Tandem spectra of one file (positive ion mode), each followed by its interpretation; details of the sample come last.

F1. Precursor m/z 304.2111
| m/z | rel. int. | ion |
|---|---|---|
| 83.085 | 388 | C6H11+ |
| 84.044 | 189 | C4H6NO+ |
| 86.060 | 268 | C4H8NO+ |
| 102.055 | 351 | C4H8NO2+ |
| 113.059 | 958 | C6H9O2+ |
| 120.065 | 999 | C4H10NO3+ |
| 146.044 | 344 | C5H8NO4+ |
| 268.190 | 192 | C15H26NO3+ (loss of 2 H2O) |
| 286.201 | 627 | C15H28NO4+ (loss of H2O) |
| 304.214 | 244 | precursor |
What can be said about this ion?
Ion C15H30NO5+, likely [M+H]+ of C15H29NO5; structure open. Class: Carboxylic acids and derivatives. (p = 0.98). Retention time: 4.5 min.

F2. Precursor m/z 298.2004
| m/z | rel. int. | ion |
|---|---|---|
| 71.049 | 133 | C4H7O+ |
| 82.065 | 90 | C5H8N+ |
| 100.075 | 923 | C5H10NO+ |
| 116.070 | 179 | C5H10NO2+ |
| 118.086 | 403 | C5H12NO2+ |
| 144.065 | 153 | C6H10NO3+ |
| 156.102 | 402 | C8H14NO2+ |
| 280.190 | 999 | C16H26NO3+ (loss of H2O) |
| 281.193 | 103 |  |
| 298.201 | 460 | precursor |
Annotation?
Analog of 1-[2-(hydroxymethyl)pyrrolidin-1-yl]-2-methyldec-8-ene-1,3-dione (CC=CCCCCC(=O)C(C)C(=O)N1CCCC1CO); mass difference +15.9949, +O. So [M+H]+ of C16H27NO4. Reads as an extra oxygen (hydroxylated or oxidized form). The scaffold is a hypothesis. Retention time: 4.6 min.

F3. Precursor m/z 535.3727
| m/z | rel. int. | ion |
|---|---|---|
| 70.065 | 41 | C4H8N+ |
| 86.060 | 42 | C4H8NO+ |
| 206.154 | 179 | C13H20NO+ |
| 212.164 | 52 | C12H22NO2+ |
| 250.180 | 217 | C15H24NO2+ |
| 268.190 | 999 | C15H26NO3+ |
| 269.194 | 78 |  |
Which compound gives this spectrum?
Composition C30H51N2O6+; not identified further. (p = 0.91). Retention time: 4.6 min.

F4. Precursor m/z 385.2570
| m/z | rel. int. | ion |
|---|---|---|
| 67.054 | 433 | C5H7+ |
| 81.033 | 495 | C5H5O+ |
| 81.070 | 373 | C6H9+ |
| 83.085 | 513 | C6H11+ |
| 99.080 | 666 | C6H11O+ |
| 109.101 | 517 | C8H13+ |
| 193.122 | 670 | C12H17O2+ |
| 211.132 | 541 | C12H19O3+ |
| 293.210 | 999 | C18H29O3+ (loss of C3H8O3) |
| 385.257 | 730 | precursor |
What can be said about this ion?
Composition C21H37O6+; not identified further. (p = 0.98). Retention time: 4.6 min.

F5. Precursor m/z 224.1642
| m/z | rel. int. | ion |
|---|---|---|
| 67.054 | 47 | C5H7+ |
| 81.033 | 117 | C5H5O+ |
| 81.070 | 67 | C6H9+ |
| 84.081 | 773 | C5H10N+ |
| 86.060 | 47 | C4H8NO+ |
| 95.085 | 409 | C7H11+ |
| 102.091 | 876 | C5H12NO+ |
| 123.080 | 999 | C8H11O+ |
| 124.084 | 42 |  |
| 224.164 | 842 | precursor |
Annotation?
Composition C13H22NO2+; not identified further. (p = 1.00). Retention time: 4.6 min.

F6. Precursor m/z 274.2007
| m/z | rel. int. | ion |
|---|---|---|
| 69.070 | 167 | C5H9+ |
| 83.085 | 502 | C6H11+ |
| 90.055 | 999 | C3H8NO2+ |
| 97.101 | 189 | C7H13+ |
| 116.034 | 290 |  |
| 149.132 | 233 | C11H17+ |
| 167.143 | 205 | C11H19O+ |
| 238.180 | 257 |  |
| 256.190 | 644 | C14H26NO3+ (loss of H2O) |
| 274.201 | 177 | precursor |
What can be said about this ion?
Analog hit: 3-hydroxyundecanoyl glycine | CCCCCCCCC(O)CC(=O)NCC(=O)O | [M+H]+ | delta +14.0157 | +CH2. So [M+H]+ of C14H27NO4. Likely change: one more CH2 (methylated form or homolog). The scaffold is a hypothesis. Retention time: 4.7 min.

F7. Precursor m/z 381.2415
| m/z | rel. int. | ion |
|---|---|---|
| 99.080 | 687 | C6H11O+ |
| 133.101 | 355 | C10H13+ |
| 143.085 | 347 | C11H11+ |
| 145.101 | 273 | C11H13+ |
| 147.116 | 236 | C11H15+ |
| 171.080 | 281 | C12H11O+ |
| 173.132 | 772 | C13H17+ |
| 305.189 | 274 | C22H25O+ (loss of C3H8O2) |
| 363.231 | 798 | C25H31O2+ (loss of H2O) |
| 381.241 | 999 | precursor |
Annotation?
Composition C25H33O3+; not identified further. (p = 0.94). Retention time: 4.7 min.

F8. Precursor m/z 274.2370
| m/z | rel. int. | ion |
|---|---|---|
| 55.054 | 192 | C4H7+ |
| 72.081 | 545 | C4H10N+ |
| 73.065 | 195 |  |
| 83.085 | 390 | C6H11+ |
| 90.091 | 999 | C4H12NO+ |
| 98.060 | 855 | C5H8NO+ |
| 116.070 | 240 | C5H10NO2+ |
| 149.132 | 169 | C11H17+ |
| 256.226 | 974 | C15H30NO2+ (loss of H2O) |
| 274.237 | 753 | precursor |
Identity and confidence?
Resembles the [M+H]+ spectrum of 3-hydroxytridecanoyl alanine (CCCCCCCCCCC(O)CC(=O)NC(C)C(=O)O, m/z 302.2326); the precursor differs by -CO. Formula C15H31NO3, [M+H]+. The link is tentative. Retention time: 4.7 min.

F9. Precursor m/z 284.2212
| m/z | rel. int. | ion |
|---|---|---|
| 81.070 | 185 | C6H9+ |
| 84.081 | 364 | C5H10N+ |
| 85.065 | 104 | C5H9O+ |
| 86.060 | 155 |  |
| 95.085 | 144 | C7H11+ |
| 102.055 | 93 |  |
| 102.091 | 999 | C5H12NO+ |
| 128.070 | 336 | C6H10NO2+ |
| 266.211 | 449 | C16H28NO2+ (loss of H2O) |
| 284.221 | 447 | precursor |
Best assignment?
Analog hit: 1-[2-(hydroxymethyl)pyrrolidin-1-yl]-2-methyldec-8-ene-1,3-dione | CC=CCCCCC(=O)C(C)C(=O)N1CCCC1CO | [M+H]+ | delta +2.0157 | +H2. So [M+H]+ of C16H29NO3. The scaffold is a hypothesis. Retention time: 4.7 min.

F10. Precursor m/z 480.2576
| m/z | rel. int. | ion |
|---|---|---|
| 111.080 | 979 | C7H11O+ |
| 120.080 | 315 | C8H10N+ |
| 125.096 | 379 | C8H13O+ |
| 136.075 | 441 | C8H10NO+ |
| 181.122 | 999 | C11H17O2+ |
| 198.148 | 380 | C11H20NO2+ |
| 229.085 | 389 | C14H13O3+ |
| 247.096 | 723 | C14H15O4+ |
| 265.106 | 380 | C14H17O5+ |
| 300.143 | 558 | C14H22NO6+ |
What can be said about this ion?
Composition C25H38NO8+; not identified further. (p = 0.98). Retention time: 4.8 min.

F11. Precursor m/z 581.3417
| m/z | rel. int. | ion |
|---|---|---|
| 86.060 | 335 | C4H8NO+ |
| 168.101 | 154 | C9H14NO2+ |
| 186.112 | 232 | C9H16NO3+ |
| 194.117 | 73 | C11H16NO2+ |
| 237.123 | 81 | C12H17N2O3+ |
| 364.174 | 82 | C19H26NO6+ |
| 381.201 | 93 | C19H29N2O6+ |
| 385.269 | 141 | C20H37N2O5+ |
| 563.331 | 238 | C30H47N2O8+ (loss of H2O) |
| 581.342 | 999 | precursor |
What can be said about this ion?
Tentative composition C30H49N2O9+. (p = 0.63). Retention time: 4.8 min.

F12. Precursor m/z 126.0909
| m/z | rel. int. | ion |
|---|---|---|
| 55.018 | 23 | C3H3O+ (loss of C4H9N) |
| 55.054 | 83 | C4H7+ (loss of C3H5NO) |
| 70.065 | 291 | C4H8N+ (loss of C3H4O) |
| 72.081 | 102 | C4H10N+ (loss of C3H2O) |
| 81.033 | 25 | C5H5O+ (loss of C2H7N) |
| 81.070 | 50 | C6H9+ (loss of CH3NO) |
| 83.049 | 23 | C5H7O+ (loss of C2H5N) |
| 83.085 | 23 | C6H11+ (loss of HNCO) |
| 109.101 | 27 |  |
| 126.091 | 999 | precursor |
What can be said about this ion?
Composition C7H12NO+; not identified further. (p = 0.99). Retention time: 4.8 min.

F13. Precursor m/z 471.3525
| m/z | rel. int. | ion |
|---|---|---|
| 86.096 | 999 | C5H12N+ |
| 199.180 | 440 | C11H23N2O+ |
| 227.175 | 391 | C12H23N2O2+ |
| 245.185 | 312 | C12H25N2O3+ |
| 340.258 | 58 | C18H34N3O3+ |
Annotation?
Ion C24H47N4O5+, likely [M+H]+ of C24H46N4O5; structure open. (p = 0.99). Retention time: 4.8 min.

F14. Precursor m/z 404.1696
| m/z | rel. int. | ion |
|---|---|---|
| 137.096 | 92 | C9H13O+ |
| 139.075 | 96 | C8H11O2+ |
| 176.070 | 999 | C10H10NO2+ |
| 181.085 | 181 | C10H13O3+ |
| 188.070 | 566 | C11H10NO2+ |
| 230.081 | 144 | C13H12NO3+ |
| 324.158 | 210 | C20H22NO3+ (loss of CH4O4) |
| 368.148 | 255 | C21H22NO5+ (loss of 2 H2O) |
| 386.159 | 247 | C21H24NO6+ (loss of H2O) |
| 404.169 | 793 | precursor |
Identity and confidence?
Ion C21H26NO7+, likely [M+H]+ of C21H25NO7; structure open. (p = 0.96). Retention time: 4.9 min.

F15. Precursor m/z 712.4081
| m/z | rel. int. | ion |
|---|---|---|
| 67.054 | 145 | C5H7+ |
| 81.070 | 263 | C6H9+ |
| 95.085 | 253 | C7H11+ |
| 109.101 | 165 | C8H13+ |
| 243.210 | 169 | C18H27+ |
| 261.221 | 442 | C18H29O+ |
| 279.231 | 163 | C18H31O2+ |
| 335.257 | 152 | C21H35O3+ |
| 353.267 | 999 | C21H37O4+ |
| 354.271 | 154 |  |
Which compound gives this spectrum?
Ion C33H62NO15+, likely [M+NH4]+ of C33H58O15; structure open. (p = 0.92). Retention time: 4.9 min.

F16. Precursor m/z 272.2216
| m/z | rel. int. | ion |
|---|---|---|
| 70.065 | 999 | C4H8N+ |
| 71.049 | 119 | C4H7O+ |
| 71.068 | 67 |  |
| 83.085 | 82 | C6H11+ |
| 88.075 | 129 | C4H10NO+ |
| 114.055 | 123 | C5H8NO2+ |
| 209.172 | 134 |  |
| 253.198 | 133 |  |
| 254.211 | 188 | C15H28NO2+ (loss of H2O) |
| 272.221 | 107 | precursor |
Identity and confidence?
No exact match. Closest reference: 3-hydroxyundecanoyl 2-aminopentanoic acid, CCCCCCCCC(O)CC(=O)NC(CCC)C(=O)O ([M+H]+ 302.2326), shifted by -30.0106 (-CH2O). That gives C15H29NO3 ([M+H]+). The link is tentative. Retention time: 5.0 min.

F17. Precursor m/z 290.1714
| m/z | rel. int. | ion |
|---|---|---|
| 81.033 | 40 | C5H5O+ |
| 81.070 | 80 | C6H9+ |
| 95.085 | 130 | C7H11+ |
| 123.044 | 45 | C7H7O2+ |
| 123.080 | 98 | C8H11O+ |
| 135.080 | 45 | C9H11O+ |
| 167.033 | 49 |  |
| 193.049 | 56 |  |
| 208.133 | 187 | C12H18NO2+ (loss of C3H7NaO) |
| 290.172 | 999 | precursor |
Which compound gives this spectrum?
Composition C15H25NNaO3+; not identified further. Another ion of the same compound would help confirm this. (p = 0.91). Retention time: 5.0 min.

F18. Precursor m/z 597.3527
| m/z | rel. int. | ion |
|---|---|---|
| 275.138 | 132 | C15H19N2O3+ |
| 277.154 | 164 | C15H21N2O3+ |
| 303.133 | 176 | C16H19N2O4+ |
| 519.320 | 125 | C32H43N2O4+ (loss of C2H6O3) |
| 533.336 | 163 | C33H45N2O4+ (loss of CH2O2 + H2O) |
| 535.351 | 137 | C33H47N2O4+ (loss of CH2O3) |
| 561.330 | 363 | C34H45N2O5+ (loss of 2 H2O) |
| 579.341 | 999 | C34H47N2O6+ (loss of H2O) |
| 580.345 | 157 |  |
| 597.351 | 438 | precursor |
Which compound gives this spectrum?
Composition C34H49N2O7+; not identified further. (p = 0.90). Retention time: 5.0 min.

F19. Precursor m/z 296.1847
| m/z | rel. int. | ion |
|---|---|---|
| 70.065 | 952 | C4H8N+ |
| 97.101 | 89 | C7H13+ |
| 114.055 | 64 | C5H8NO2+ |
| 116.070 | 999 | C5H10NO2+ |
| 125.096 | 149 |  |
| 250.180 | 178 | C15H24NO2+ (loss of CH2O2) |
| 296.185 | 258 | precursor |
Annotation?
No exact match. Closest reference: 3-hydroxyundecanoyl proline, CCCCCCCCC(O)CC(=O)N1CCCC1C(=O)O ([M+H]+ 300.2169), shifted by -4.0313 (-H4). Likely C16H25NO4, observed as [M+H]+. Suggests four fewer hydrogens (two more double bonds or rings). The link is tentative. Retention time: 5.0 min.

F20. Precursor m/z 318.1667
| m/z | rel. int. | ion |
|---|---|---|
| 70.065 | 40 | C4H8N+ |
| 102.055 | 58 | C4H8NO2+ |
| 106.026 | 115 | C4H5NNaO+ |
| 135.080 | 44 | C9H11O+ |
| 138.052 | 340 | C5H9NNaO2+ |
| 203.104 | 289 | C11H16NaO2+ |
| 272.080 | 149 |  |
| 286.141 | 355 | C15H21NNaO3+ (loss of CH4O) |
| 290.090 | 44 |  |
| 318.166 | 999 | precursor |
Which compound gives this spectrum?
Ion C16H25NNaO4+, likely [M+Na]+ of C16H25NO4; structure open. (p = 0.99). Retention time: 5.0 min.

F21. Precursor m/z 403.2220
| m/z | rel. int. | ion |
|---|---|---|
| 86.060 | 897 | C4H8NO+ |
| 95.049 | 154 | C6H7O+ |
| 109.065 | 99 | C7H9O+ |
| 144.080 | 142 | C10H10N+ |
| 176.070 | 119 | C10H10NO2+ |
| 181.122 | 86 | C11H17O2+ |
| 188.070 | 999 | C11H10NO2+ |
| 206.081 | 236 | C11H12NO3+ |
| 385.210 | 562 | C22H29N2O4+ (loss of H2O) |
| 403.218 | 108 | precursor |
What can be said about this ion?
Tentative composition C22H31N2O5+. (p = 0.78). Retention time: 5.0 min.

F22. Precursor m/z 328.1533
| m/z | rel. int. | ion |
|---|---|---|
| 81.070 | 186 | C6H9+ |
| 86.060 | 380 | C4H8NO+ |
| 95.085 | 169 | C7H11+ |
| 109.065 | 186 | C7H9O+ |
| 202.086 | 517 | C12H12NO2+ |
| 228.101 | 999 | C14H14NO2+ |
| 252.101 | 459 | C16H14NO2+ (loss of C3H8O2) |
| 268.190 | 164 |  |
| 310.143 | 672 | C19H20NO3+ (loss of H2O) |
| 328.154 | 324 | precursor |
What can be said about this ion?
Ion C19H22NO4+, likely [M+H]+ of C19H21NO4; structure open. (p = 0.84). Retention time: 5.1 min.

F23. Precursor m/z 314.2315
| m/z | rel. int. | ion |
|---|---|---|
| 70.065 | 443 | C4H8N+ |
| 72.081 | 163 | C4H10N+ |
| 81.070 | 117 | C6H9+ |
| 95.085 | 100 | C7H11+ |
| 98.060 | 229 | C5H8NO+ |
| 100.075 | 999 | C5H10NO+ |
| 102.055 | 182 | C4H8NO2+ |
| 236.200 | 242 | C15H26NO+ (loss of C2H6O3) |
| 254.211 | 169 | C15H28NO2+ (loss of C2H4O2) |
| 296.222 | 109 | C17H30NO3+ (loss of H2O) |
Which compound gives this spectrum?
Composition C17H32NO4+; not identified further. (p = 0.99). Retention time: 5.1 min.

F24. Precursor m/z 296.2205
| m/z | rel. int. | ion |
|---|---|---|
| 69.070 | 235 | C5H9+ |
| 70.065 | 240 | C4H8N+ |
| 81.070 | 164 | C6H9+ |
| 84.081 | 999 | C5H10N+ |
| 102.091 | 977 | C5H12NO+ |
| 116.070 | 198 |  |
| 128.070 | 284 | C6H10NO2+ |
| 277.216 | 184 |  |
| 278.211 | 360 | C17H28NO2+ (loss of H2O) |
| 296.221 | 832 | precursor |
Best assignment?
Level 3: related to the [M+H]+ ion of 1-[2-(hydroxymethyl)pyrrolidin-1-yl]-2-methyldec-8-ene-1,3-dione, CC=CCCCCC(=O)C(C)C(=O)N1CCCC1CO, with +CH2 (+14.0157 Da). So [M+H]+ of C17H29NO3. Reads as one more CH2 (methylated form or homolog). The link is tentative. Retention time: 5.2 min.

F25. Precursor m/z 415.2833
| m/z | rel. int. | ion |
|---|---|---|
| 69.070 | 473 | C5H9+ |
| 97.065 | 696 | C6H9O+ |
| 107.085 | 325 | C8H11+ |
| 111.080 | 819 | C7H11O+ |
| 119.085 | 339 | C9H11+ |
| 129.091 | 999 | C7H13O2+ |
| 145.101 | 438 | C11H13+ |
| 173.132 | 350 | C13H17+ |
| 267.174 | 333 | C19H23O+ |
| 415.283 | 939 | precursor |
Annotation?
Ion C26H39O4+, likely [M+H]+ of C26H38O4; structure open. Class: Organooxygen compounds. (p = 0.76). Retention time: 5.2 min.

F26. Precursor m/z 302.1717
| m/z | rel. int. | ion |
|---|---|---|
| 57.070 | 37 | C4H9+ |
| 70.065 | 41 | C4H8N+ |
| 83.085 | 31 | C6H11+ |
| 86.060 | 194 | C4H8NO+ |
| 87.063 | 55 |  |
| 100.075 | 48 | C5H10NO+ |
| 184.075 | 36 |  |
| 256.191 | 28 |  |
| 261.075 | 41 |  |
| 302.172 | 999 | precursor |
Identity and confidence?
Composition C16H25NNaO3+; not identified further. Another ion of the same compound would help confirm this. (p = 0.95). Retention time: 5.2 min.

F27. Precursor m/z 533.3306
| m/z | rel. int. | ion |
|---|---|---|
| 67.054 | 314 | C5H7+ |
| 81.070 | 485 | C6H9+ |
| 95.085 | 461 | C7H11+ |
| 109.101 | 293 | C8H13+ |
| 121.101 | 274 | C9H13+ |
| 135.117 | 250 | C10H15+ |
| 243.210 | 306 | C18H27+ |
| 261.221 | 835 | C18H29O+ |
| 335.257 | 279 | C21H35O3+ |
| 353.268 | 999 | C21H37O4+ |
Best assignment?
Ion C27H49O10+, likely [M+H]+ of C27H48O10; structure open. Class: Fatty Acyls. (p = 0.96). Retention time: 5.2 min.

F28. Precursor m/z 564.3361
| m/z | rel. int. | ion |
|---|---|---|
| 71.085 | 105 | C5H11+ |
| 99.080 | 119 | C6H11O+ |
| 133.101 | 90 | C10H13+ |
| 193.122 | 83 | C12H17O2+ |
| 275.200 | 121 | C18H27O2+ |
| 285.169 | 152 | C15H25O5+ |
| 293.210 | 999 | C18H29O3+ |
| 294.214 | 96 |  |
| 367.247 | 912 | C21H35O5+ |
| 368.250 | 123 |  |
Best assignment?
Ion C27H50NO11+, likely [M+NH4]+ of C27H46O11; structure open. (p = 0.97). Retention time: 5.2 min.

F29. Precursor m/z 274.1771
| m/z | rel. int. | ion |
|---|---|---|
| 69.070 | 64 | C5H9+ |
| 70.065 | 735 | C4H8N+ |
| 71.068 | 273 |  |
| 206.081 | 51 |  |
| 255.214 | 34 |  |
| 257.080 | 62 |  |
| 274.177 | 999 | precursor |
Annotation?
Composition C15H25NNaO2+; not identified further. Another ion of the same compound would help confirm this. (p = 0.95). Retention time: 5.3 min.

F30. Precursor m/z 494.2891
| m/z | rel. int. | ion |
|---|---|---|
| 107.049 | 999 | C7H7O+ |
| 109.065 | 156 | C7H9O+ |
| 161.132 | 453 | C12H17+ |
| 163.148 | 148 | C12H19+ |
| 175.148 | 197 | C13H19+ |
| 205.158 | 654 | C14H21O+ |
| 234.075 | 270 | C12H12NO4+ |
| 243.210 | 202 | C18H27+ |
| 477.262 | 208 | C30H37O5+ (loss of NH3) |
| 494.290 | 278 | precursor |
Annotation?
Composition C30H40NO5+; not identified further. (p = 0.95). Retention time: 5.3 min.

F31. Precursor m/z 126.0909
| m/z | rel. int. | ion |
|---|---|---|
| 55.018 | 21 | C3H3O+ (loss of C4H9N) |
| 55.054 | 59 | C4H7+ (loss of C3H5NO) |
| 70.065 | 292 | C4H8N+ (loss of C3H4O) |
| 72.081 | 94 | C4H10N+ (loss of C3H2O) |
| 81.033 | 28 | C5H5O+ (loss of C2H7N) |
| 81.070 | 51 | C6H9+ (loss of CH3NO) |
| 83.049 | 22 | C5H7O+ (loss of C2H5N) |
| 85.051 | 23 |  |
| 109.064 | 22 | C7H9O+ (loss of NH3) |
| 126.091 | 999 | precursor |
Which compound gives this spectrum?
Composition C7H12NO+; not identified further. (p = 0.99). Retention time: 5.3 min.

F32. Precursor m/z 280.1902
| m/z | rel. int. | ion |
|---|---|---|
| 55.054 | 45 | C4H7+ |
| 67.054 | 54 | C5H7+ |
| 81.070 | 51 | C6H9+ |
| 82.065 | 50 | C5H8N+ |
| 97.101 | 111 | C7H13+ |
| 100.075 | 999 | C5H10NO+ |
| 125.096 | 228 | C8H13O+ |
| 126.055 | 67 | C6H8NO2+ |
| 138.091 | 45 | C8H12NO+ |
| 280.190 | 282 | precursor |
What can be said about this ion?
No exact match. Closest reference: 1-[2-(hydroxymethyl)pyrrolidin-1-yl]-2-methyldec-8-ene-1,3-dione, CC=CCCCCC(=O)C(C)C(=O)N1CCCC1CO ([M+H]+ 282.2064), shifted by -2.0157 (-H2). So [M+H]+ of C16H25NO3. Treat the relationship as a lead only. Retention time: 5.3 min.

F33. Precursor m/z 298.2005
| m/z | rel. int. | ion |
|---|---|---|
| 57.070 | 148 | C4H9+ |
| 70.065 | 931 | C4H8N+ |
| 81.070 | 78 | C6H9+ |
| 95.085 | 77 | C7H11+ |
| 100.075 | 92 |  |
| 116.070 | 999 | C5H10NO2+ |
| 127.111 | 188 |  |
| 252.195 | 196 | C15H26NO2+ (loss of CH2O2) |
| 280.191 | 78 | C16H26NO3+ (loss of H2O) |
| 298.201 | 365 | precursor |
Best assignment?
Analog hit: 3-hydroxytridecanoyl proline | CCCCCCCCCCC(O)CC(=O)N1CCCC1C(=O)O | [M+H]+ | delta -30.0470 | -C2H6. So [M+H]+ of C16H27NO4. The formula is firmer than the structure. Retention time: 5.4 min.

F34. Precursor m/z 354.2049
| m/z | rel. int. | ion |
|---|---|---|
| 67.054 | 27 | C5H7+ |
| 81.070 | 41 | C6H9+ |
| 95.085 | 37 | C7H11+ |
| 216.065 | 238 | C12H10NO3+ |
| 230.081 | 69 | C13H12NO3+ |
| 258.112 | 81 | C15H16NO3+ (loss of C7H12) |
| 261.221 | 29 |  |
| 284.127 | 53 | C17H18NO3+ (loss of C5H10) |
| 336.253 | 26 |  |
| 354.205 | 999 | precursor |
Annotation?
Composition C22H28NO3+; not identified further. (p = 0.98). Retention time: 5.4 min.

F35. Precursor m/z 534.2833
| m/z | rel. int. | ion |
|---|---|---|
| 70.065 | 216 | C4H8N+ |
| 95.085 | 159 | C7H11+ |
| 107.049 | 999 | C7H7O+ |
| 138.055 | 423 | C7H8NO2+ |
| 177.127 | 251 | C12H17O+ |
| 253.158 | 218 | C18H21O+ |
| 285.185 | 242 | C19H25O2+ |
| 468.252 | 274 | C31H34NO3+ (loss of CH6O3) |
| 486.262 | 150 | C31H36NO4+ (loss of CH4O2) |
| 534.283 | 285 | precursor |
Best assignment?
Composition C32H40NO6+; not identified further. (p = 0.99). Retention time: 5.5 min.

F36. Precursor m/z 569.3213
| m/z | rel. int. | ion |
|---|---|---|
| 107.049 | 584 | C7H7O+ |
| 163.148 | 170 | C12H19+ |
| 187.148 | 194 | C14H19+ |
| 205.158 | 259 | C14H21O+ |
| 285.184 | 158 | C19H25O2+ |
| 403.226 | 235 | C27H31O3+ |
| 516.274 | 333 | C32H38NO5+ (loss of 2 H2O + NH3) |
| 534.284 | 999 | C32H40NO6+ (loss of H2O + NH3) |
| 535.287 | 176 |  |
| 552.294 | 152 | C32H42NO7+ (loss of NH3) |
What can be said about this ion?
Ion C32H45N2O7+, likely [M+NH4]+ of C32H41NO7; structure open. (p = 0.99). Retention time: 5.6 min.

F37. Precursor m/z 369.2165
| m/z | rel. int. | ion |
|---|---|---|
| 70.065 | 148 | C4H8N+ |
| 81.070 | 19 | C6H9+ |
| 200.143 | 11 | C14H18N+ |
| 217.073 | 16 | C12H11NO3+• |
| 244.133 | 33 | C15H18NO2+ |
| 256.169 | 34 | C17H22NO+ |
| 272.164 | 24 | C17H22NO2+ (loss of C5H7NO) |
| 300.159 | 131 | C18H22NO3+ (loss of C4H7N) |
| 301.162 | 16 |  |
| 369.216 | 999 | precursor |
Best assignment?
Tentative composition C22H29N2O3+. (p = 0.65). Retention time: 5.6 min.

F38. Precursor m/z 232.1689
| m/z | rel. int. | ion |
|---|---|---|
| 68.049 | 218 | C4H6N+ |
| 70.065 | 194 | C4H8N+ |
| 79.054 | 74 | C6H7+ |
| 93.070 | 129 | C7H9+ |
| 96.044 | 680 | C5H6NO+ |
| 107.085 | 331 | C8H11+ |
| 126.091 | 120 | C7H12NO+ |
| 135.117 | 212 | C10H15+ (loss of C5H7NO) |
| 163.111 | 99 | C11H15O+ (loss of C4H7N) |
| 232.169 | 999 | precursor |
Which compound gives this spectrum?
Composition C15H22NO+; not identified further. (p = 0.99). Retention time: 5.6 min.

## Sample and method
Study organism: Alternaria
MS platform: Q Exactive
Study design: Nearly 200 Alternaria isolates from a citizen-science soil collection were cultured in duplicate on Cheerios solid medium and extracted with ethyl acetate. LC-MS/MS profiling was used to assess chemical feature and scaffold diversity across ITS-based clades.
This injection: time: 3 weeks; method: C18 reverse phase, positive ESI, Q Exactive; extract: ethyl acetate; material: fungal culture extract
Data set: Chemical and Genetic Fungal Diversity
MassIVE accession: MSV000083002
